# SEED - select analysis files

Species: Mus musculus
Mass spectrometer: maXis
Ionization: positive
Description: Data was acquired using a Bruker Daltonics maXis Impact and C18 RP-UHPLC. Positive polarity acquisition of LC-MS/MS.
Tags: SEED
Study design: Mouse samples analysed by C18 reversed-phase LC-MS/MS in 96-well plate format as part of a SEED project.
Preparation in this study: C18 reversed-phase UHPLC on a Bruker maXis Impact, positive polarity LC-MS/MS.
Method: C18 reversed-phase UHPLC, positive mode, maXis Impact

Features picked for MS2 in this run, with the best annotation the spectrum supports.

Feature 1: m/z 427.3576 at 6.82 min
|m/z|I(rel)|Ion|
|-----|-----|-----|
|109.102|56|C8H13+|
|121.102|58|C9H13+|
|133.100|52||
|147.117|73|C11H15+|
|149.132|54|C11H17+|
|159.117|88|C12H15+|
|161.133|79|C12H17+|
|175.149|76|C13H19+|
|177.165|53|C13H21+|
|187.148|41|C14H19+|
|189.164|100|C14H21+|
|201.164|68|C15H21+|
|205.161|58||
|215.180|44|C16H23+|
Result: The ion is C29H47O2+.

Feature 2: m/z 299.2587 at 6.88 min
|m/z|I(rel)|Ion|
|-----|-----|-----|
|81.070|54|C6H9+|
|83.085|49|C6H11+|
|93.070|38|C7H9+|
|95.086|100|C7H11+|
|97.102|40|C7H13+|
|107.084|34||
|109.101|69|C8H13+|
|121.102|49|C9H13+|
|133.101|44|C10H13+|
|135.116|40|C10H15+|
|147.117|45|C11H15+|
|149.133|59|C11H17+|
|161.133|31|C12H17+|
|163.149|30|C12H19+|
Result: The ion is C18H35O3+.

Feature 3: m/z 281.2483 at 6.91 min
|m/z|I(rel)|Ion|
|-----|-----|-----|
|67.056|27||
|69.069|30|C5H9+|
|81.070|64|C6H9+|
|83.086|37|C6H11+|
|93.070|50|C7H9+|
|95.086|100|C7H11+|
|105.070|33|C8H9+|
|107.085|31|C8H11+|
|109.101|55|C8H13+|
|119.086|34|C9H11+|
|121.102|45|C9H13+|
|133.101|51|C10H13+|
|135.118|35|C10H15+|
|147.116|38||
Result: The ion is C18H33O2+.

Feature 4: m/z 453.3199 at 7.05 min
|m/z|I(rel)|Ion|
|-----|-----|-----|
|115.037|14|C3H8NaO3+|
|116.040|1||
|121.102|1|C9H13+|
|149.010|2||
|149.130|1||
|198.127|2||
|235.141|1||
|319.195|1||
|321.213|1||
|337.207|2||
|355.221|2||
|361.275|4|C23H37O3+|
|362.280|1||
|453.320|100|C24H46NaO6+ precursor|
Result: Likely formula C24H46O6 ([M+Na]+, ion C24H46NaO6+).

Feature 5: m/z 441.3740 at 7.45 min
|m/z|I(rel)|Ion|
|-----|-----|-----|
|95.086|82|C7H11+|
|107.086|69|C8H11+|
|109.102|54|C8H13+|
|133.102|58|C10H13+|
|135.117|79|C10H15+|
|147.118|61|C11H15+|
|149.133|66|C11H17+|
|161.133|91|C12H17+|
|163.149|100|C12H19+|
|175.149|68|C13H19+|
|203.180|77|C15H23+|
|215.180|71|C16H23+|
|229.197|72|C17H25+|
|423.363|61|C30H47O+|
Result: The ion is C30H49O2+.

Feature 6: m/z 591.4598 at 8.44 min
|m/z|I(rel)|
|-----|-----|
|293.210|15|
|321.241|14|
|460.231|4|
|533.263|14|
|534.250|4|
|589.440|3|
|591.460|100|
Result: No annotation.

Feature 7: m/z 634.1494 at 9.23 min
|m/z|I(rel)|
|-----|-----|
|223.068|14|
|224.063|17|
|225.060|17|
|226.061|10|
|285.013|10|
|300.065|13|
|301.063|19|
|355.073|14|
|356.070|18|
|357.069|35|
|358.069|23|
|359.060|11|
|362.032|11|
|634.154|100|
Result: Not annotated.

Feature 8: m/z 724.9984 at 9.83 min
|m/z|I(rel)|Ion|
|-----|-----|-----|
|87.045|100|C4H7O2+|
|115.076|36|C6H11O2+|
|145.086|24|C7H13O3+|
|200.122|23||
|203.125|41|C6H15N6O2+|
|233.177|28||
|467.315|25||
|475.286|19||
|704.977|33||
Result: Formula only (level 4): C22H20BrFN8O12, [M+K]+.
